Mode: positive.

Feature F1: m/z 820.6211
184.073=0.20 [C5H15NO4P+] 552.342=0.01 [C30H51NO6P+] 679.558=0.13 721.546=0.01 762.593=0.18 [C46H83O6P+•] 820.612=1.00 [C48H87NO7P+ precursor]
Assignment: ether phosphatidylcholine; PC O-40:6; C48H86NO7P; [M+H]+. It comes off at 440 s.

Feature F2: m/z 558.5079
229.219=0.04 285.242=0.48 [C17H33O3+] 313.272=0.60 [C19H37O3+] 523.468=1.00 [C33H63O4+ (H2O + NH3 lost)] 541.405=0.04 541.481=0.06 [C33H65O5+ (NH3 lost)] 541.500=0.04 558.507=0.33 [C33H68NO5+ precursor]
Assignment: DG 14:0_16:0, C33H64O5, [M+NH4]+; diacylglycerol by its class-specific fragments. It comes off at 441 s.

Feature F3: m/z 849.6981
184.073=0.20 [C5H15NO4P+] 762.596=1.00 [C42H85NO8P+ (C5H13N lost)] 790.482=0.03 790.622=0.04 791.623=0.15 [C43H88N2O8P+ (C4H10 lost)] 849.696=0.05 [C47H98N2O8P+ precursor]
Assignment: Composition C47H98N2O8P+; not identified further. It comes off at 442 s.

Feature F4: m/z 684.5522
173.133=0.03 [C13H17+] 311.240=0.09 339.288=0.76 [C21H39O3+] 385.282=0.09 649.516=0.28 [C43H69O4+ (H2O + NH3 lost)] 667.449=0.03 667.535=0.31 684.557=1.00 [C43H74NO5+ precursor]
Assignment: C43H74NO5+; most likely C43H70O5 as [M+NH4]+. No structure assigned. Class: Glycerolipids. It comes off at 452 s.

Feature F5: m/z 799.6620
149.024=0.02 [C8H5O3+] 184.072=0.20 [C5H15NO4P+] 391.280=0.08 392.285=0.04 392.303=0.02 739.465=0.08 740.468=0.02 740.527=0.02 756.495=0.05 799.661=1.00 [C46H92N2O6P+ precursor]
Assignment: Level 3: SM 41:2;O2 | C46H91N2O6P | [M+H]+. Sum composition; the individual chains are not resolved. It comes off at 455 s.

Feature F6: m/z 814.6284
124.999=0.01 184.073=0.16 [C5H15NO4P+] 673.521=0.01 [C38H74O7P+] 755.509=0.01 771.477=0.01 771.518=0.01 814.627=1.00 [C46H89NO8P+ precursor]
Assignment: PC 38:2, C46H88NO8P, [M+H]+; phosphatidylcholine by its class-specific fragments. It comes off at 458 s.

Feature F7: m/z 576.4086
133.084=0.02 165.090=0.03 [C10H13O2+] 177.108=0.05 233.186=0.04 277.216=0.10 [C18H29O2+] 321.250=0.01 447.253=0.06 447.281=0.01 559.382=0.31 [C30H55O9+ (NH3 lost)] 576.406=1.00 [C30H58NO9+ precursor]
Assignment: C30H58NO9+; most likely C30H54O9 as [M+NH4]+. No structure assigned. Class: Benzene and substituted derivatives. It comes off at 459 s.
Possible structures for C30H54O9 [M+NH4]+ (probability): Anapoe-X-114, CC(C)(C)CC(C)(C)c1ccc(OCCOCCOCCOCCOCCOCCOCCOCCO)cc1 (0.53); none of these (0.47)

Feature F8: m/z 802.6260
184.072=0.11 [C5H15NO4P+] 220.188=0.01 619.482=0.01 661.544=0.01 742.495=0.02 743.464=0.02 746.551=0.01 759.513=0.05 784.628=0.03 802.624=1.00 [C45H89NO8P+ precursor]
Assignment: phosphatidylcholine; PC 37:1; C45H88NO8P; [M+H]+. It comes off at 463 s.

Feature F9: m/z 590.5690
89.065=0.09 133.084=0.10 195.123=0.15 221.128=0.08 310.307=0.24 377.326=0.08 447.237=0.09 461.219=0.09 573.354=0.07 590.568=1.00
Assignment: Not annotated. It comes off at 465 s.

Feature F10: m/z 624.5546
325.267=0.26 325.285=0.10 327.290=0.38 [C20H39O3+] 337.269=0.30 339.287=0.40 [C21H39O3+] 351.291=0.14 [C22H39O3+] 575.501=0.10 [C37H67O4+ (CH7NO lost)] 589.516=1.00 [C38H69O4+ (H2O + NH3 lost)] 589.558=0.08 624.557=0.76 [C38H74NO5+ precursor]
Assignment: C38H74NO5+; most likely C38H70O5 as [M+NH4]+. No structure assigned. Class: Glycerolipids. It comes off at 467 s.

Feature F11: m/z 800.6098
184.072=0.31 [C5H15NO4P+] 392.282=0.09 [C23H38NO4+] 603.526=0.40 603.545=0.24 659.611=0.20 [C40H84O4P+] 741.485=0.10 744.548=0.45 [C41H79NO8P+ (C4H8 lost)] 744.587=0.10 [C42H83NO7P+ (C3H4O lost)] 757.524=0.21 800.616=1.00 [C45H87NO8P+ precursor]
Assignment: Formula only (level 4): ion C45H87NO8P+; adduct uncertain. It comes off at 472 s.

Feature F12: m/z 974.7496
264.270=0.09 [C18H34N+] 614.619=0.08 [C42H80NO+] 627.530=0.22 632.632=0.68 [C42H82NO2+] 650.649=0.25 812.715=0.07 [C52H94NO5+] 956.694=0.07 956.733=0.27 [C54H102NO12+ (H2O lost)] 956.761=0.17 974.742=1.00 [C54H104NO13+ precursor]
Assignment: C54H104NO13+; most likely C54H103NO13 as [M+H]+. No structure assigned. Class: Sphingolipids. It comes off at 486 s.

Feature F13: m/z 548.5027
107.050=0.23 [C7H7O+] 149.060=0.43 [C9H9O2+] 163.111=0.08 [C11H15O+] 167.069=0.23 [C9H11O3+] 205.123=0.04 219.174=0.05 [C15H23O+] 419.351=0.91 [C27H47O3+] 475.414=1.00 [C31H55O3+ (C4H11N lost)] 531.475=0.17 [C35H63O3+ (NH3 lost)] 548.502=0.73 [C35H66NO3+ precursor]
Assignment: Composition C35H66NO3+; not identified further. Class: Fatty Acyls. It comes off at 491 s.

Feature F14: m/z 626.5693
236.135=0.06 313.279=0.11 325.265=0.10 327.289=0.27 [C20H39O3+] 339.292=0.34 [C24H37N+•] 341.306=0.05 [C21H41O3+] 353.291=0.12 591.501=0.14 591.531=1.00 [C38H71O4+ (H2O + NH3 lost)] 626.573=0.92 [C38H76NO5+ precursor]
Assignment: Composition C38H76NO5+; not identified further. Class: Glycerolipids. It comes off at 493 s.

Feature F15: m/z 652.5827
89.062=0.05 93.072=0.05 295.206=0.09 [C21H27O+] 337.268=0.23 339.303=0.07 [C25H39+] 353.308=0.12 [C25H39N+•] 355.322=0.20 [C22H43O3+] 535.525=0.09 [C39H67+] 617.548=1.00 [C40H73O4+ (H2O + NH3 lost)] 635.398=0.10
Assignment: C40H78NO5+; most likely C40H74O5 as [M+NH4]+. No structure assigned. Class: Glycerolipids. It comes off at 497 s.

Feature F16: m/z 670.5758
268.299=0.11 [C18H38N+] 385.272=1.00 [C25H37O3+] 653.534=0.06 653.570=0.04
Assignment: C43H76NO4+; most likely C43H72O4 as [M+NH4]+. No structure assigned. Class: Glycerolipids. It comes off at 498 s.

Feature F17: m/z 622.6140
252.270=0.06 [C17H34N+] 264.269=0.41 [C18H34N+] 277.215=0.03 279.219=0.04 282.278=0.05 [C18H36NO+] 586.592=0.10 [C40H76NO+ (2 H2O lost)] 604.600=1.00 [C40H78NO2+ (H2O lost)] 605.402=0.11 605.431=0.04 622.609=0.40 [C40H80NO3+ precursor]
Assignment: ceramide; Cer 18:1;O2/22:0; C40H79NO3; [M+H]+. It comes off at 507 s.

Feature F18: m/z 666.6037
339.289=0.12 [C21H39O3+] 341.303=0.18 [C21H41O3+] 365.305=0.20 [C23H41O3+] 367.318=0.13 [C23H43O3+] 369.334=0.05 [C23H45O3+] 551.499=0.03 631.563=1.00 [C41H75O4+ (H2O + NH3 lost)] 649.440=0.12 649.572=0.06 [C41H77O5+ (NH3 lost)] 666.605=0.51 [C41H80NO5+ precursor]
Assignment: Level 3: DG 38:2 | C41H76O5 | [M+NH4]+. It comes off at 510 s.

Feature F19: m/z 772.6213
125.000=0.07 [C2H6O4P+] 184.073=0.97 [C5H15NO4P+] 197.077=0.04 385.274=0.06 579.533=0.07 [C37H71O4+] 599.501=0.22 599.522=0.12 631.533=0.06 674.523=0.25 772.630=1.00 [C44H87NO7P+ precursor]
Assignment: Level 3: PC O-36:2 | C44H86NO7P | [M+H]+. Only the total of carbons and double bonds is known. It comes off at 534 s.

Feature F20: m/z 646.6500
88.111=0.02 [C5H14N+] 133.090=0.02 252.267=0.04 [C17H34N+] 264.268=0.28 [C18H34N+] 278.286=0.03 282.277=0.04 [C18H36NO+] 382.417=0.01 460.279=0.01 628.634=0.11 [C43H82NO+ (H2O lost)] 646.646=1.00 [C43H84NO2+ precursor]
Assignment: Composition C43H84NO2+; not identified further. Class: Sphingolipids. It comes off at 543 s.

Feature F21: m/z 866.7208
521.453=0.23 [C33H61O4+] 595.473=0.05 [C39H63O4+] 623.506=0.04 [C41H67O4+] 625.509=0.05 [C40H67NO4+•] 781.532=0.03 781.559=0.06 806.580=0.05 808.571=0.07 849.695=0.07 [C55H93O6+ (NH3 lost)] 866.719=1.00 [C55H96NO6+ precursor]
Assignment: Level 3: TG 52:7 | C55H92O6 | [M+NH4]+. It comes off at 586 s.

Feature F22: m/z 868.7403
547.469=0.06 [C35H63O4+] 569.456=0.02 [C37H61O4+] 571.470=0.07 [C37H63O4+] 573.490=0.06 [C37H65O4+] 575.502=0.10 [C37H67O4+] 595.473=0.08 [C39H63O4+] 597.493=0.03 623.505=0.03 [C41H67O4+] 851.707=0.08 [C55H95O6+ (NH3 lost)] 868.735=1.00 [C55H98NO6+ precursor]
Assignment: Composition C55H98NO6+; not identified further. Class: Glycerolipids. It comes off at 591 s.

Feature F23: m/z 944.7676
599.504=0.20 [C39H67O4+] 623.510=0.04 625.516=0.06 [C41H69O4+] 647.501=0.05 [C43H67O4+] 649.505=0.03 [C42H67NO4+•] 671.499=0.02 [C45H67O4+] 885.671=0.02 886.676=0.23 927.745=0.05 [C61H99O6+ (NH3 lost)] 944.771=1.00 [C61H102NO6+ precursor]
Assignment: Level 3: TG 58:10 | C61H98O6 | [M+NH4]+. It comes off at 597 s.

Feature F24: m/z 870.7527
523.467=0.07 571.469=0.05 [C37H63O4+] 573.484=0.10 [C37H65O4+] 575.497=0.13 577.521=0.07 597.485=0.14 [C39H65O4+] 625.511=0.04 853.713=0.04 853.735=0.06 870.751=1.00 [C55H100NO6+ precursor]
Assignment: Composition C55H100NO6+; not identified further. Class: Glycerolipids. It comes off at 603 s.

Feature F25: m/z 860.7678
561.489=0.13 [C36H65O4+] 563.503=0.16 [C36H67O4+] 565.517=0.05 [C36H69O4+] 573.490=0.06 [C37H65O4+] 575.501=0.12 [C37H67O4+] 587.497=0.13 589.517=0.05 [C38H69O4+] 601.517=0.06 [C39H69O4+] 603.524=0.06 [C38H69NO4+•] 860.767=1.00 [C54H102NO6+ precursor]
Assignment: Composition C54H102NO6+; not identified further. Class: Glycerolipids. It comes off at 619 s.

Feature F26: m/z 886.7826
575.502=0.13 [C37H67O4+] 587.499=0.10 [C38H67O4+] 589.516=0.18 [C38H69O4+] 591.531=0.08 [C38H71O4+] 599.499=0.11 [C39H67O4+] 601.514=0.16 [C39H69O4+] 868.845=0.08 869.745=0.05 869.770=0.06 886.779=1.00 [C56H104NO6+ precursor]
Assignment: Composition C56H104NO6+; not identified further. Class: Glycerolipids. It comes off at 621 s.

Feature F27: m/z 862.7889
561.482=0.06 563.501=0.11 [C36H67O4+] 565.516=0.16 [C36H69O4+] 575.504=0.14 [C37H67O4+] 577.519=0.10 [C37H69O4+] 589.515=0.17 [C38H69O4+] 591.520=0.03 591.541=0.03 605.540=0.05 [C38H71NO4+•] 862.778=1.00 [C54H104NO6+ precursor]
Assignment: Composition C54H104NO6+; not identified further. Class: Glycerolipids. It comes off at 632 s.

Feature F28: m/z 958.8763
575.498=0.09 603.531=0.09 [C39H71O4+] 631.563=0.09 [C41H75O4+] 657.574=0.04 659.594=0.19 [C43H79O4+] 661.613=0.12 [C43H81O4+] 685.613=0.10 [C45H81O4+] 873.778=0.10 [C55H103NO6+•] 941.851=0.03 [C61H113O6+ (NH3 lost)] 958.871=1.00 [C61H116NO6+ precursor]
Assignment: Composition C61H116NO6+; not identified further. Class: Glycerolipids. It comes off at 661 s.

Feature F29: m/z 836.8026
184.072=0.05 240.269=0.05 [C16H34N+] 268.300=0.04 551.501=0.85 [C35H67O4+] 579.534=1.00 [C37H71O4+] 651.530=0.30 749.529=0.04 836.807=0.66 [C53H106NO5+ precursor]
Assignment: C53H106NO5+; most likely C53H102O5 as [M+NH4]+. No structure assigned. Class: Glycerolipids. It comes off at 663 s.

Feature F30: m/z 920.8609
549.496=0.05 577.517=0.03 [C37H69O4+] 605.546=0.04 [C39H73O4+] 614.896=0.09 615.909=0.07 619.561=0.05 [C40H75O4+] 621.568=0.09 647.588=0.06 [C41H77NO4+•] 649.615=0.19 [C42H81O4+] 920.855=1.00 [C58H114NO6+ precursor]
Assignment: Composition C58H114NO6+; not identified further. Class: Glycerolipids. It comes off at 669 s.

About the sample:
Sample origin: Rattus norvegicus
Sample metadata: material: isolated skeletal muscle mitochondria (gastrocnemius); method: positive mode; strain: high capacity runner (HCR); treatment: 10 minutes exercise
Title: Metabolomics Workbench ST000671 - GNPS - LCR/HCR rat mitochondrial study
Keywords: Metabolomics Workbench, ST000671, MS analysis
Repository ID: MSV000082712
